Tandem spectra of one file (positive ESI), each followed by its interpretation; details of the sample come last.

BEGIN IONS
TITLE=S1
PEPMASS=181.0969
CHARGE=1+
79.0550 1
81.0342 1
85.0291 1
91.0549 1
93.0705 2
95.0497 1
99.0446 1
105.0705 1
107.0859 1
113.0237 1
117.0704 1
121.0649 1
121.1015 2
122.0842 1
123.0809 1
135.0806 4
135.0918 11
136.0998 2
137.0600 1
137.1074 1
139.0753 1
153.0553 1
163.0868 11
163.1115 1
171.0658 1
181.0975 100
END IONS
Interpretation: Ion formula C9H13N2O2+; adduct and structure open. Estimated probability 0.99. It comes off at 9.8 min.
Peaks:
79.0550 C6H7+
81.0342 C5H5O+
85.0291 C4H5O2+ loss of C5H8N2
91.0549 C7H7+ loss of C2H6N2O2
93.0705 C7H9+ loss of C2H4N2O2
95.0497 C6H7O+ loss of C3H6N2O
99.0446 C5H7O2+ loss of C4H6N2
105.0705 C8H9+ loss of CH4N2O2
107.0859 C8H11+ loss of CH2N2O2
121.0649 C8H9O+ loss of CH4N2O
123.0809 C8H11O+ loss of CH2N2O
135.0918 C8H11N2+ loss of CH2O2
136.0998 C8H12N2+•
137.0600 C8H9O2+ loss of CH4N2
137.1074 C8H13N2+ loss of CO2
139.0753 C8H11O2+ loss of CH2N2
163.0868 C9H11N2O+ loss of H2O
181.0975 precursor

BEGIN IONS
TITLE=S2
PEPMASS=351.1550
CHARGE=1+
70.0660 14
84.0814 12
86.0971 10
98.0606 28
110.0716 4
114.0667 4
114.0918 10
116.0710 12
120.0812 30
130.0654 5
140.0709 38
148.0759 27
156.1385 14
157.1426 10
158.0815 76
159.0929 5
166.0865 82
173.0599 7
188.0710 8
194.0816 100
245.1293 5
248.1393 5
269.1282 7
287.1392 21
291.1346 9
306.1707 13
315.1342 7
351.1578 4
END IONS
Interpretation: Ion C17H23N2O6+, likely [M+H]+ of C17H22N2O6; structure open. Estimated probability 0.96. It comes off at 9.6 min.
Peaks:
70.0660 C4H8N+
84.0814 C5H10N+
86.0971 C5H12N+
98.0606 C5H8NO+
114.0918 C6H12NO+
116.0710 C5H10NO2+
120.0812 C8H10N+
130.0654 C9H8N+
140.0709 C7H10NO2+
148.0759 C9H10NO+
156.1385 C9H18NO+
158.0815 C7H12NO3+
159.0929 C10H11N2+
166.0865 C9H12NO2+
173.0599 C11H9O2+
188.0710 C11H10NO2+
194.0816 C10H12NO3+
245.1293 C14H17N2O2+
269.1282 C16H17N2O2+ loss of CH6O4
287.1392 C16H19N2O3+ loss of CH2O2 + H2O
291.1346 C15H19N2O4+ loss of C2H4O2
315.1342 C17H19N2O4+ loss of 2 H2O
351.1578 precursor
Structure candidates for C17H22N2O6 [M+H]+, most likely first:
0.13 CC(=O)C(C)NC(CC(=O)O)C(=O)NC(Cc1ccccc1)C(=O)O (in silico)
0.87 not listed

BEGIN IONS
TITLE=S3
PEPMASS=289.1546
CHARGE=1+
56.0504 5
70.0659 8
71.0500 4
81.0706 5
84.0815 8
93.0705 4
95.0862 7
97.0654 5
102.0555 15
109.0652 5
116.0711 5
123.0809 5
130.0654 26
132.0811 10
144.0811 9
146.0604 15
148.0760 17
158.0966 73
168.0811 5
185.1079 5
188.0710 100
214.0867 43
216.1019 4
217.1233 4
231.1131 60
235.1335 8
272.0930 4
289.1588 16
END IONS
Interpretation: C16H20N2O3, [M+H]+: CC(=O)CC(C)NC(Cc1c[nH]c2ccccc12)C(=O)O or an isomer (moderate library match). It comes off at 9.6 min.
Peaks:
56.0504 C3H6N+
70.0659 C4H8N+
102.0555 C4H8NO2+
116.0711 C5H10NO2+
130.0654 C9H8N+
132.0811 C9H10N+
144.0811 C10H10N+
146.0604 C9H8NO+
158.0966 C11H12N+
168.0811 C12H10N+
185.1079 C12H13N2+
188.0710 C11H10NO2+
214.0867 C13H12NO2+ loss of C3H9NO
231.1131 C13H15N2O2+ loss of C3H6O
289.1588 precursor

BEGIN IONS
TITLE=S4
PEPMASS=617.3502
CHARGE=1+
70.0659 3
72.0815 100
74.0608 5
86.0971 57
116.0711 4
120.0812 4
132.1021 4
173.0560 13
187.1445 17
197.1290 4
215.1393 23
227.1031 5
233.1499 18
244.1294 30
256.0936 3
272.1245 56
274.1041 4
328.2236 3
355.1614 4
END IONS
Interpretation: Ion C27H49N6O10+, likely [M+H]+ of C27H48N6O10; structure open. Estimated probability 0.93. It comes off at 9.8 min.
Peaks:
72.0815 C4H10N+
74.0608 C3H8NO+
86.0971 C5H12N+
120.0812 C8H10N+
173.0560 C6H9N2O4+
187.1445 C9H19N2O2+
215.1393 C10H19N2O3+
227.1031 C10H15N2O4+
233.1499 C10H21N2O4+
244.1294 C10H18N3O4+
272.1245 C11H18N3O5+
274.1041 C10H16N3O6+

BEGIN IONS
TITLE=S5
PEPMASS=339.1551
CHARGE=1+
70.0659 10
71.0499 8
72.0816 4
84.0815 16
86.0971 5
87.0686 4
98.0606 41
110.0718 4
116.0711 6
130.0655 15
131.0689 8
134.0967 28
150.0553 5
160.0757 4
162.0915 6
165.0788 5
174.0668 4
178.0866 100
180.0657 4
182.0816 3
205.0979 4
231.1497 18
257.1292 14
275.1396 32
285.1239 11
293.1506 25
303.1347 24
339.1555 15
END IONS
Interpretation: Ion C16H23N2O6+, likely [M+H]+ of C16H22N2O6; structure open. Estimated probability 0.84. It comes off at 9.6 min.
Peaks:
70.0659 C4H8N+
71.0499 C4H7O+
72.0816 C4H10N+
84.0815 C5H10N+
86.0971 C5H12N+
98.0606 C5H8NO+
116.0711 C5H10NO2+
130.0655 C9H8N+
134.0967 C9H12N+
150.0553 C8H8NO2+
160.0757 C10H10NO+
162.0915 C10H12NO+
178.0866 C10H12NO2+
205.0979 C11H13N2O2+
231.1497 C14H19N2O+
257.1292 C15H17N2O2+ loss of CH6O4
275.1396 C15H19N2O3+ loss of CH2O2 + H2O
285.1239 C16H17N2O3+ loss of 3 H2O
293.1506 C15H21N2O4+ loss of CH2O2
303.1347 C16H19N2O4+ loss of 2 H2O
339.1555 precursor

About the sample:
Source: Mus musculus
MS platform: Q-Exactive
Study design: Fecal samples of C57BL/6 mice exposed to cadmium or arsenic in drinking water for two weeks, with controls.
Time: 2 weeks exposure
Material: feces
Strain: C57BL/6
Method: nanoLC Q-Exactive positive DDA
Medium: drinking water
Data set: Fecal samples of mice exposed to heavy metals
